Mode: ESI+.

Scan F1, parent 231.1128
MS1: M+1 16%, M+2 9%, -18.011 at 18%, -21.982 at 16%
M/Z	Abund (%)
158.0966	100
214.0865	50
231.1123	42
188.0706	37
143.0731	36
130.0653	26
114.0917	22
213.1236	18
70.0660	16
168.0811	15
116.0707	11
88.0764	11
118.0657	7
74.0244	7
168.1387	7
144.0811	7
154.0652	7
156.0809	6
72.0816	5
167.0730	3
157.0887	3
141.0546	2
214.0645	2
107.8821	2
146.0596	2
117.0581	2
C13H14N2O2, [M+H]+: Tetrahydroharman-3-carboxylic acid or an isomer (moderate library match). CC1NC(C(=O)O)Cc2c1[nH]c1ccccc21. Class: Alkaloids and derivatives > Harmala alkaloids. Retention time: 364 s.
Fragment ions: 74.0244 C2H4NO2+ loss of C11H11N; 118.0657 C8H8N+ loss of C5H7NO2; 130.0653 C9H8N+ loss of C4H7NO2; 143.0731 C10H9N+•; 144.0811 C10H10N+ loss of C3H5NO2; 146.0596 C9H8NO+ loss of C4H7NO; 154.0652 C11H8N+ loss of C2H7NO2; 156.0809 C11H10N+ loss of C2H5NO2; 158.0966 C11H12N+ loss of C2H3NO2; 168.0811 C12H10N+ loss of CH5NO2; 188.0706 C11H10NO2+ loss of C2H5N; 214.0865 C13H12NO2+ loss of NH3; 231.1123 precursor

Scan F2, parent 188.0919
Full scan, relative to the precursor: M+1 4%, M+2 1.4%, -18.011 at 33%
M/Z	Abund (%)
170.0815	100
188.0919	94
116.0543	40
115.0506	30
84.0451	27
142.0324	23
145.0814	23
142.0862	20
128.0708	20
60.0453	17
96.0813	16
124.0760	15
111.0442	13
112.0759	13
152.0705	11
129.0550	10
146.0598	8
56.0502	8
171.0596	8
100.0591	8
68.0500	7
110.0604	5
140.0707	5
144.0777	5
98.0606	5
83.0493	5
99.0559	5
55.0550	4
The ion is C8H14NO4+. Retention time: 381 s.
Fragment ions: 55.0550 C4H7+ loss of C4H7NO4; 56.0502 C3H6N+ loss of C5H8O4; 60.0453 C2H6NO+ loss of C6H8O3; 68.0500 C4H6N+ loss of C4H8O4; 83.0493 C5H7O+ loss of C3H7NO3; 84.0451 C4H6NO+ loss of C4H8O3; 96.0813 C6H10N+ loss of C2H4O4; 98.0606 C5H8NO+ loss of C3H6O3; 110.0604 C6H8NO+ loss of C2H6O3; 111.0442 C6H7O2+ loss of C2H7NO2; 112.0759 C6H10NO+ loss of C2H4O3; 124.0760 C7H10NO+ loss of CH2O2 + H2O; 128.0708 C6H10NO2+ loss of C2H4O2; 129.0550 C6H9O3+ loss of C2H5NO; 140.0707 C7H10NO2+ loss of CH4O2; 142.0862 C7H12NO2+ loss of CH2O2; 152.0705 C8H10NO2+ loss of 2 H2O; 170.0815 C8H12NO3+ loss of H2O; 188.0919 precursor

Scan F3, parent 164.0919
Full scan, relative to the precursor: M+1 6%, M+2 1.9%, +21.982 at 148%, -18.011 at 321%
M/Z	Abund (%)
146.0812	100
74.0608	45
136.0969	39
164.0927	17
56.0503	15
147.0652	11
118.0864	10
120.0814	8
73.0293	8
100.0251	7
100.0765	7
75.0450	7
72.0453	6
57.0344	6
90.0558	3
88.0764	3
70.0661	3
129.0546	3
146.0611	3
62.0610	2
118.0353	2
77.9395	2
Ion C6H14NO4+, likely [M+H]+ of C6H13NO4; structure open. Retention time: 386 s.
Fragment ions: 56.0503 C3H6N+ loss of C3H8O4; 57.0344 C3H5O+ loss of C3H9NO3; 72.0453 C3H6NO+ loss of C3H8O3; 73.0293 C3H5O2+ loss of C3H9NO2; 74.0608 C3H8NO+ loss of C3H6O3; 75.0450 C3H7O2+ loss of C3H7NO2; 100.0765 C5H10NO+ loss of CH2O2 + H2O; 118.0864 C5H12NO2+ loss of CH2O2; 136.0969 C5H14NO3+ loss of CO; 146.0812 C6H12NO3+ loss of H2O; 147.0652 C6H11O4+ loss of NH3; 164.0927 precursor
Chance of each structure for C6H13NO4 [M+H]+: N-(2,3-dihydroxypropyl)-N-(2-hydroxyethyl)formamide, O=CN(CCO)CC(O)CO: 0.28; not listed: 0.72

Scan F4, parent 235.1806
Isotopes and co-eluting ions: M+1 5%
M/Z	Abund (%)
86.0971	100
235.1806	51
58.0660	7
Ion C14H23N2O+, likely [M+H]+ of C14H22N2O; structure open. Retention time: 397 s.
Fragment ions: 58.0660 C3H8N+ loss of C11H15NO; 86.0971 C5H12N+ loss of C9H11NO; 235.1806 precursor

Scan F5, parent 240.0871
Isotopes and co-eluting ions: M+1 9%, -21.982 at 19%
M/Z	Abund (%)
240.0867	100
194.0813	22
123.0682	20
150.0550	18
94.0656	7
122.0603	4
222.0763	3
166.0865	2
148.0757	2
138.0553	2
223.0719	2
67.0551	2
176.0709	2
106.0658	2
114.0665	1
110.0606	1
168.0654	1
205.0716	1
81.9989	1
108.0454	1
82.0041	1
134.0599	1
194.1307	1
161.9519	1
Ion C11H14NO5+, likely [M+H]+ of C11H13NO5; structure open. Retention time: 401 s.
Fragment ions: 67.0551 C5H7+ loss of C6H7NO5; 94.0656 C6H8N+ loss of C5H6O5; 106.0658 C7H8N+ loss of C4H6O5; 110.0606 C6H8NO+ loss of C5H6O4; 122.0603 C7H8NO+ loss of C4H6O4; 123.0682 C7H9NO+•; 138.0553 C7H8NO2+ loss of C4H6O3; 148.0757 C9H10NO+ loss of C2H4O4; 150.0550 C8H8NO2+ loss of C3H6O3; 166.0865 C9H12NO2+ loss of C2H2O3; 176.0709 C10H10NO2+ loss of CH2O2 + H2O; 194.0813 C10H12NO3+ loss of CH2O2; 222.0763 C11H12NO4+ loss of H2O; 240.0867 precursor

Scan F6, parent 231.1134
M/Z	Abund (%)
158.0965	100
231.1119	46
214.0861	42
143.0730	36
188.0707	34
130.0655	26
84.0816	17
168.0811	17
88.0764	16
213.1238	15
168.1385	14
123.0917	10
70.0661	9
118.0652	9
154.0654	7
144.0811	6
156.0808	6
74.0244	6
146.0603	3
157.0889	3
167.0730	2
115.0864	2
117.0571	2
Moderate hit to Tetrahydroharman-3-carboxylic acid, CC1NC(C(=O)O)Cc2c1[nH]c1ccccc21; C13H14N2O2 as [M+H]+. The formula is firmer than the structure. (Alkaloids and derivatives / Harmala alkaloids). Retention time: 407 s.
Fragment ions: 74.0244 C2H4NO2+ loss of C11H11N; 118.0652 C8H8N+ loss of C5H7NO2; 130.0655 C9H8N+ loss of C4H7NO2; 143.0730 C10H9N+•; 144.0811 C10H10N+ loss of C3H5NO2; 146.0603 C9H8NO+ loss of C4H7NO; 154.0654 C11H8N+ loss of C2H7NO2; 156.0808 C11H10N+ loss of C2H5NO2; 158.0965 C11H12N+ loss of C2H3NO2; 168.0811 C12H10N+ loss of CH5NO2; 188.0707 C11H10NO2+ loss of C2H5N; 214.0861 C13H12NO2+ loss of NH3; 231.1119 precursor

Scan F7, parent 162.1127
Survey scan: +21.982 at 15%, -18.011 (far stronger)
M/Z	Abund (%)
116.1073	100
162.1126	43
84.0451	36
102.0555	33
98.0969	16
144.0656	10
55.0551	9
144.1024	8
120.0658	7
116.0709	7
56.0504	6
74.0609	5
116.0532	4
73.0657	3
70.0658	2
The ion is C7H16NO3+. Class: Carboxylic acids and derivatives. Retention time: 455 s.
Fragment ions: 55.0551 C4H7+ loss of C3H9NO3; 56.0504 C3H6N+ loss of C4H10O3; 74.0609 C3H8NO+ loss of C4H8O2; 84.0451 C4H6NO+ loss of C3H10O2; 98.0969 C6H12N+ loss of CH2O2 + H2O; 102.0555 C4H8NO2+ loss of C3H8O; 116.0709 C5H10NO2+ loss of C2H6O; 116.1073 C6H14NO+ loss of CH2O2; 120.0658 C4H10NO3+ loss of C3H6; 144.1024 C7H14NO2+ loss of H2O; 162.1126 precursor

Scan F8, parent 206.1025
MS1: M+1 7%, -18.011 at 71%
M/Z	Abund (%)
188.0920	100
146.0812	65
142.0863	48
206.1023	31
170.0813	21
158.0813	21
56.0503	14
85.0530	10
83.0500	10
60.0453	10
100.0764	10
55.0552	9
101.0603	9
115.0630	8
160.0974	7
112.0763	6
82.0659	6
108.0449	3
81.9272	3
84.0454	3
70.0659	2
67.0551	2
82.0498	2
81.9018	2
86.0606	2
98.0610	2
The ion is C8H16NO5+. Class: Carboxylic acids and derivatives. Retention time: 460 s.
Fragment ions: 55.0552 C4H7+ loss of C4H9NO5; 56.0503 C3H6N+ loss of C5H10O5; 60.0453 C2H6NO+ loss of C6H10O4; 82.0659 C5H8N+ loss of C3H8O5; 83.0500 C5H7O+ loss of C3H9NO4; 100.0764 C5H10NO+ loss of C3H6O4; 101.0603 C5H9O2+ loss of C3H7NO3; 112.0763 C6H10NO+ loss of C2H6O4; 142.0863 C7H12NO2+ loss of CH2O2 + H2O; 146.0812 C6H12NO3+ loss of C2H4O2; 158.0813 C7H12NO3+ loss of CH4O2; 160.0974 C7H14NO3+ loss of CH2O2; 170.0813 C8H12NO3+ loss of 2 H2O; 188.0920 C8H14NO4+ loss of H2O; 206.1023 precursor

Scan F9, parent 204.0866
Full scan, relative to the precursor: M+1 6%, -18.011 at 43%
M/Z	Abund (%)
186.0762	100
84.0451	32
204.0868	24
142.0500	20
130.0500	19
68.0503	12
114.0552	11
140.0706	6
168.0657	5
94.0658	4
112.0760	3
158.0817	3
The ion is C8H14NO5+. Class: Carboxylic acids and derivatives. Retention time: 462 s.
Fragment ions: 68.0503 C4H6N+ loss of C4H8O5; 84.0451 C4H6NO+ loss of C4H8O4; 94.0658 C6H8N+ loss of C2H6O5; 114.0552 C5H8NO2+ loss of C3H6O3; 130.0500 C5H8NO3+ loss of C3H6O2; 140.0706 C7H10NO2+ loss of CH2O2 + H2O; 142.0500 C6H8NO3+ loss of C2H6O2; 168.0657 C8H10NO3+ loss of 2 H2O; 186.0762 C8H12NO4+ loss of H2O; 204.0868 precursor

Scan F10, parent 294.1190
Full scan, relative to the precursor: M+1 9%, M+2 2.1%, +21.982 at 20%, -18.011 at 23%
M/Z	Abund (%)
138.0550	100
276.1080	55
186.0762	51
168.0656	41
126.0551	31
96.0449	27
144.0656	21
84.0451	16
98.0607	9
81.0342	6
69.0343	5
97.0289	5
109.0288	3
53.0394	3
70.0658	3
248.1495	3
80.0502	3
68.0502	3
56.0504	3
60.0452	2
[M+H]+ of N-Acetylmuramic Acid (C11H19NO8); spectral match. CC(=O)NC1C(O)OC(CO)C(O)C1OC(C)C(=O)O. Belongs to Organic oxygen compounds / Organooxygen compounds. Retention time: 463 s.
Fragment ions: 60.0452 C2H6NO+; 80.0502 C5H6N+; 81.0342 C5H5O+; 84.0451 C4H6NO+; 96.0449 C5H6NO+ loss of C6H14O7; 97.0289 C5H5O2+ loss of C6H15NO6; 98.0607 C5H8NO+ loss of C6H12O7; 109.0288 C6H5O2+ loss of C5H15NO6; 126.0551 C6H8NO2+ loss of C5H12O6; 138.0550 C7H8NO2+ loss of C4H12O6; 144.0656 C6H10NO3+ loss of C5H10O5; 168.0656 C8H10NO3+ loss of C3H10O5; 186.0762 C8H12NO4+ loss of C3H8O4; 276.1080 C11H18NO7+ loss of H2O

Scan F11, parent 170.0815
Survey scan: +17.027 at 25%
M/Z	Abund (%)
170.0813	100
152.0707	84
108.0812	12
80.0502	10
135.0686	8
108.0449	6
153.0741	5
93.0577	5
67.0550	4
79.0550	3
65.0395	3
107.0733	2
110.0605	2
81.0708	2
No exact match. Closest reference: 5-acetyl-2,6-dimethyl-2,3-dihydro-1H-pyridin-4-one, CC(=O)C1=C(C)NC(C)CC1=O ([M+H]+ 168.1019), shifted by +1.9793 (+O -CH2). Formula C8H11NO3, [M+H]+. The link is tentative. Retention time: 474 s.
Fragment ions: 79.0550 C6H7+ loss of C2H5NO3; 80.0502 C5H6N+ loss of C3H6O3; 81.0708 C6H9+ loss of C2H3NO3; 108.0449 C6H6NO+ loss of C2H6O2; 108.0812 C7H10N+ loss of CH2O3; 110.0605 C6H8NO+ loss of C2H4O2; 152.0707 C8H10NO2+ loss of H2O; 170.0813 precursor

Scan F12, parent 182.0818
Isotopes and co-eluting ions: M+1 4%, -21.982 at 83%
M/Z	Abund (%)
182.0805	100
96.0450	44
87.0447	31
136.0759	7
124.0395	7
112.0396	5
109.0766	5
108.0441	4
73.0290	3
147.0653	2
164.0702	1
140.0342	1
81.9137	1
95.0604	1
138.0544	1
The ion is C9H12NO3+. Retention time: 490 s.
Fragment ions: 73.0290 C3H5O2+ loss of C6H7NO; 87.0447 C4H7O2+ loss of C5H5NO; 96.0450 C5H6NO+ loss of C4H6O2; 108.0441 C6H6NO+ loss of C3H6O2; 112.0396 C5H6NO2+ loss of C4H6O; 124.0395 C6H6NO2+ loss of C3H6O; 136.0759 C8H10NO+ loss of CH2O2; 182.0805 precursor

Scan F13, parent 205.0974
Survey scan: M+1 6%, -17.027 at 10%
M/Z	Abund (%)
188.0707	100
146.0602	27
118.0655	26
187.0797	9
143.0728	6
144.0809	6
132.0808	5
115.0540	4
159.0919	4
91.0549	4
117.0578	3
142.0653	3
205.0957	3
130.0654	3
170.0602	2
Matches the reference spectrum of Tryptophan. Formula C11H12N2O2, ion [M+H]+, structure NC(Cc1c[nH]c2ccccc12)C(=O)O. Class: Indoles and derivatives. Retention time: 490 s.
Fragment ions: 91.0549 C7H7+ loss of C4H6N2O2; 115.0540 C9H7+ loss of C2H6N2O2; 118.0655 C8H8N+ (piece *c1c[nH]c2ccccc12); 130.0654 C9H8N+ indolylmethyl (quinolinium); 132.0808 C9H10N+ (piece *Cc1c[nH]c2ccccc12); 142.0653 C10H8N+ loss of CH5NO2; 144.0809 C10H10N+ loss of CH3NO2; 146.0602 C9H8NO+ loss of C2H5NO; 159.0919 C10H11N2+ tryptophan immonium; 170.0602 C11H8NO+ loss of H2O + NH3; 188.0707 C11H10NO2+ loss of NH3; 205.0957 precursor

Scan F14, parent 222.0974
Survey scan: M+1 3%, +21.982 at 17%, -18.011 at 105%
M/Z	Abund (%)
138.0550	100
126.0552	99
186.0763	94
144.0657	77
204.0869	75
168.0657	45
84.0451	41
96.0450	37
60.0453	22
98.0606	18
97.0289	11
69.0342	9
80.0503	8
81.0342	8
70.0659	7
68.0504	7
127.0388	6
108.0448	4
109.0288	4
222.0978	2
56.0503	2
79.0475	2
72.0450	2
Level 2: N-acetylglucosamine | C8H15NO6 | [M+H]+ | CC(O)=NC1C(O)OC(CO)C(O)C1O Could also be N-Acetyl-D-Mannosamine (CC(O)=NC(C=O)C(O)C(O)C(O)CO). (Organic oxygen compounds > Organooxygen compounds). Retention time: 499 s.
Fragment ions: 56.0503 C3H6N+ loss of C5H10O6; 60.0453 C2H6NO+ loss of C6H10O5; 68.0504 C4H6N+ loss of C4H10O6; 69.0342 C4H5O+ loss of C4H11NO5; 70.0659 C4H8N+ loss of C4H8O6; 72.0450 C3H6NO+ loss of C5H10O5; 80.0503 C5H6N+ loss of C3H10O6; 81.0342 C5H5O+ loss of C3H11NO5; 84.0451 C4H6NO+ loss of C4H10O5; 96.0450 C5H6NO+ loss of C3H10O5; 97.0289 C5H5O2+ loss of C3H11NO4; 98.0606 C5H8NO+ loss of C3H8O5; 108.0448 C6H6NO+ loss of C2H10O5; 109.0288 C6H5O2+ loss of C2H11NO4; 126.0552 C6H8NO2+ loss of C2H8O4; 127.0388 C6H7O3+ loss of C2H9NO3; 138.0550 C7H8NO2+ loss of CH8O4; 144.0657 C6H10NO3+ loss of C2H6O3; 168.0657 C8H10NO3+ loss of 3 H2O; 186.0763 C8H12NO4+ loss of 2 H2O; 204.0869 C8H14NO5+ loss of H2O; 222.0978 precursor

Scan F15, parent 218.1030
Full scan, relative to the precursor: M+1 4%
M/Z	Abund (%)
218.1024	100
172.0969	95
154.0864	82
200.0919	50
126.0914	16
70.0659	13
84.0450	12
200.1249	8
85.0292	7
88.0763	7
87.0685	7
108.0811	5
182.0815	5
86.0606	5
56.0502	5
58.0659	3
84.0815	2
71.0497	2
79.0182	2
Ion C9H16NO5+, likely [M+H]+ of C9H15NO5; structure open. Class: Carboxylic acids and derivatives. Retention time: 506 s.
Fragment ions: 56.0502 C3H6N+ loss of C6H10O5; 70.0659 C4H8N+ loss of C5H8O5; 84.0450 C4H6NO+ loss of C5H10O4; 85.0292 C4H5O2+ loss of C5H11NO3; 86.0606 C4H8NO+ loss of C5H8O4; 88.0763 C4H10NO+ loss of C5H6O4; 108.0811 C7H10N+ loss of C2H6O5; 126.0914 C7H12NO+ loss of C2H4O4; 154.0864 C8H12NO2+ loss of CH2O2 + H2O; 172.0969 C8H14NO3+ loss of CH2O2; 182.0815 C9H12NO3+ loss of 2 H2O; 200.0919 C9H14NO4+ loss of H2O; 218.1024 precursor
Chance of each structure for C9H15NO5 [M+H]+: CC(=O)C(C)NC(CCC(=O)O)C(=O)O (in silico): 0.18; not listed: 0.82

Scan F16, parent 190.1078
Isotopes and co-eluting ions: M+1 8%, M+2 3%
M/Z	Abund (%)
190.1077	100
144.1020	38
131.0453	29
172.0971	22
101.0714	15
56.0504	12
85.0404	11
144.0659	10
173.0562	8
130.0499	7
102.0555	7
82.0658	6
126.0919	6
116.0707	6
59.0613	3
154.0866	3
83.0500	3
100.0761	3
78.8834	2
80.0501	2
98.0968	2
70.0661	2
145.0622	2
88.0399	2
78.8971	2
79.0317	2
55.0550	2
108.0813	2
The ion is C8H16NO4+. Class: Carboxylic acids and derivatives. Retention time: 516 s.
Fragment ions: 55.0550 C4H7+ loss of C4H9NO4; 56.0504 C3H6N+ loss of C5H10O4; 70.0661 C4H8N+ loss of C4H8O4; 80.0501 C5H6N+ loss of C3H10O4; 82.0658 C5H8N+ loss of C3H8O4; 83.0500 C5H7O+ loss of C3H9NO3; 88.0399 C3H6NO2+ loss of C5H10O2; 98.0968 C6H12N+ loss of C2H4O4; 100.0761 C5H10NO+ loss of C3H6O3; 102.0555 C4H8NO2+ loss of C4H8O2; 108.0813 C7H10N+ loss of CH6O4; 116.0707 C5H10NO2+ loss of C3H6O2; 126.0919 C7H12NO+ loss of CH2O2 + H2O; 130.0499 C5H8NO3+ loss of C3H8O; 144.0659 C6H10NO3+ loss of C2H6O; 144.1020 C7H14NO2+ loss of CH2O2; 154.0866 C8H12NO2+ loss of 2 H2O; 172.0971 C8H14NO3+ loss of H2O; 190.1077 precursor

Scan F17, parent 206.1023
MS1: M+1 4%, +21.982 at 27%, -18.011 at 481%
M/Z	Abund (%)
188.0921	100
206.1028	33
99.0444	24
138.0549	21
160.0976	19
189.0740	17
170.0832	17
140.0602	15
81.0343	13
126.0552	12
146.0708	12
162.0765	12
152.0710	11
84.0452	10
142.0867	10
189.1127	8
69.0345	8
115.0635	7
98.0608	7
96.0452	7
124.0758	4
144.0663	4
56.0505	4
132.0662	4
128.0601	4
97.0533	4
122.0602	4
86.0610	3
The ion is C8H16NO5+. Retention time: 523 s.
Fragment ions: 56.0505 C3H6N+ loss of C5H10O5; 69.0345 C4H5O+ loss of C4H11NO4; 81.0343 C5H5O+ loss of C3H11NO4; 84.0452 C4H6NO+ loss of C4H10O4; 96.0452 C5H6NO+ loss of C3H10O4; 98.0608 C5H8NO+ loss of C3H8O4; 99.0444 C5H7O2+ loss of C3H9NO3; 124.0758 C7H10NO+ loss of CH6O4; 126.0552 C6H8NO2+ loss of C2H8O3; 132.0662 C5H10NO3+ loss of C3H6O2; 138.0549 C7H8NO2+ loss of CH8O3; 142.0867 C7H12NO2+ loss of CH2O2 + H2O; 144.0663 C6H10NO3+ loss of C2H6O2; 152.0710 C8H10NO2+ loss of 3 H2O; 160.0976 C7H14NO3+ loss of CH2O2; 162.0765 C6H12NO4+ loss of C2H4O; 188.0921 C8H14NO4+ loss of H2O; 206.1028 precursor

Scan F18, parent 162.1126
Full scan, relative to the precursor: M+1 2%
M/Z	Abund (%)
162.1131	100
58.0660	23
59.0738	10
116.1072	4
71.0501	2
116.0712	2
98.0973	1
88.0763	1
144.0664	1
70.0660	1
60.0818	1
The ion is C7H16NO3+. Retention time: 532 s.
Fragment ions: 58.0660 C3H8N+ loss of C4H8O3; 71.0501 C4H7O+ loss of C3H9NO2; 88.0763 C4H10NO+ loss of C3H6O2; 98.0973 C6H12N+ loss of CH2O2 + H2O; 116.0712 C5H10NO2+ loss of C2H6O; 116.1072 C6H14NO+ loss of CH2O2; 162.1131 precursor

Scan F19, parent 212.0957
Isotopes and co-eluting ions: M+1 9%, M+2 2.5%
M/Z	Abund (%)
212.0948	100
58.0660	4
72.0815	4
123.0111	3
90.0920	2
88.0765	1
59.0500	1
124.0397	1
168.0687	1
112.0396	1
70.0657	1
The ion is C7H18NO4S+. Class: Organic sulfonic acids and derivatives. Retention time: 557 s.
Fragment ions: 58.0660 C3H8N+ loss of C4H10O4S; 59.0500 C3H7O+ loss of C4H11NO3S; 70.0657 C4H8N+ loss of C3H10O4S; 72.0815 C4H10N+ loss of C3H8O4S; 88.0765 C4H10NO+ loss of C3H8O3S; 90.0920 C4H12NO+ loss of C3H6O3S; 112.0396 C5H6NO2+ loss of C2H12O2S; 123.0111 C3H7O3S+ loss of C4H11NO; 168.0687 C5H14NO3S+ loss of C2H4O; 212.0948 precursor
Chance of each structure for C7H17NO4S [M+H]+: C[N+](C)(CCO)CCCS(=O)(=O)[O-]: 0.30; not listed: 0.70

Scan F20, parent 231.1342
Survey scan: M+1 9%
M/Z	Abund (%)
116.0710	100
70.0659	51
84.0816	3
The ion is C10H19N2O4+. Class: Carboxylic acids and derivatives. Retention time: 562 s.
Fragment ions: 70.0659 C4H8N+ loss of C6H11NO4; 116.0710 C5H10NO2+ loss of C5H9NO2

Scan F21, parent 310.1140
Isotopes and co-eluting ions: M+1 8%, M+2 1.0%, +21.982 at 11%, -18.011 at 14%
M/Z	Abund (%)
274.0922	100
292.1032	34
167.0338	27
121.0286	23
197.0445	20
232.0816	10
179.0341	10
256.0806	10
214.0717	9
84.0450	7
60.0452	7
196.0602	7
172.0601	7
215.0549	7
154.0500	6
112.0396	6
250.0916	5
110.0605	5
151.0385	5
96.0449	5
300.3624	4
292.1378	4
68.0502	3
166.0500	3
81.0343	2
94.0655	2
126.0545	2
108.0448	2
[M+H]+, C11H19NO9, CC(O)=NC1C(O)CC(O)(C(=O)O)OC1C(O)C(O)CO, N-acetylneuraminate [level 2] The isomer Aceneuramic acid (CC(=O)NC(C(O)CC(=O)C(=O)O)C(O)C(O)C(O)CO) fits about as well. (Organic oxygen compounds > Organooxygen compounds). Retention time: 635 s.
Fragment ions: 60.0452 C2H6NO+; 68.0502 C4H6N+; 81.0343 C5H5O+; 84.0450 C4H6NO+; 96.0449 C5H6NO+; 108.0448 C6H6NO+; 110.0605 C6H8NO+; 112.0396 C5H6NO2+ loss of C6H14O7; 121.0286 C7H5O2+ loss of C4H15NO7; 126.0545 C6H8NO2+ loss of C5H12O7; 151.0385 C8H7O3+ loss of C3H13NO6; 154.0500 C7H8NO3+ loss of C4H12O6; 166.0500 C8H8NO3+ loss of C3H12O6; 167.0338 C8H7O4+ loss of C3H13NO5; 172.0601 C7H10NO4+ loss of C4H10O5; 179.0341 C9H7O4+ loss of C2H13NO5; 196.0602 C9H10NO4+ loss of C2H10O5; 197.0445 C9H9O5+ loss of C2H11NO4; 214.0717 C9H12NO5+ loss of C2H8O4; 215.0549 C9H11O6+ loss of C2H9NO3; 232.0816 C9H14NO6+ loss of C2H6O3; 274.0922 C11H16NO7+ loss of 2 H2O; 292.1032 C11H18NO8+ loss of H2O

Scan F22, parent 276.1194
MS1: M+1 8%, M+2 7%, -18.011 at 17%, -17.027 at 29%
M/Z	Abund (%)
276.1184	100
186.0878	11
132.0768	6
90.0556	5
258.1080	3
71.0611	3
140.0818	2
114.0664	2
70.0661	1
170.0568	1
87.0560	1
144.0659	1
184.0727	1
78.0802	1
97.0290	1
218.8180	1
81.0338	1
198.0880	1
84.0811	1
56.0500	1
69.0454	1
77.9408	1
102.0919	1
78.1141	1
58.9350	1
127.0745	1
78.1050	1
Best ion formula, uncertain: C10H18N3O6+. Retention time: 643 s.
Fragment ions: 56.0500 C3H6N+; 69.0454 C3H5N2+; 70.0661 C4H8N+; 71.0611 C3H7N2+; 81.0338 C5H5O+ loss of C5H13N3O5; 84.0811 C5H10N+ loss of C5H8N2O6; 87.0560 C3H7N2O+ loss of C7H11NO5; 90.0556 C3H8NO2+ loss of C7H10N2O4; 97.0290 C5H5O2+ loss of C5H13N3O4; 102.0919 C5H12NO+ loss of C5H6N2O5; 114.0664 C4H8N3O+ loss of C6H10O5; 132.0768 C4H10N3O2+ loss of C6H8O4; 140.0818 C6H10N3O+ loss of C4H8O5; 144.0659 C6H10NO3+ loss of C4H8N2O3; 170.0568 C6H8N3O3+ loss of C4H10O3; 184.0727 C7H10N3O3+ loss of C3H8O3; 186.0878 C7H12N3O3+ loss of C3H6O3; 198.0880 C8H12N3O3+ loss of C2H6O3; 258.1080 C10H16N3O5+ loss of H2O; 276.1184 precursor

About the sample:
Source: Homo sapiens
Acquired on: Thermo Q Exactive HF hybrid Orbitrap
Preparation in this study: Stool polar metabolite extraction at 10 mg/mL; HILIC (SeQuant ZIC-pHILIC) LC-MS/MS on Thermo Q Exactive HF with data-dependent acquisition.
Run details: material: feces; clinical group: peanut allergic; chromatography: HILIC; SeQuant ZIC-pHILIC (150 x 2.1 mm,5um); allergic infant: Allergic 8 yrs
Title: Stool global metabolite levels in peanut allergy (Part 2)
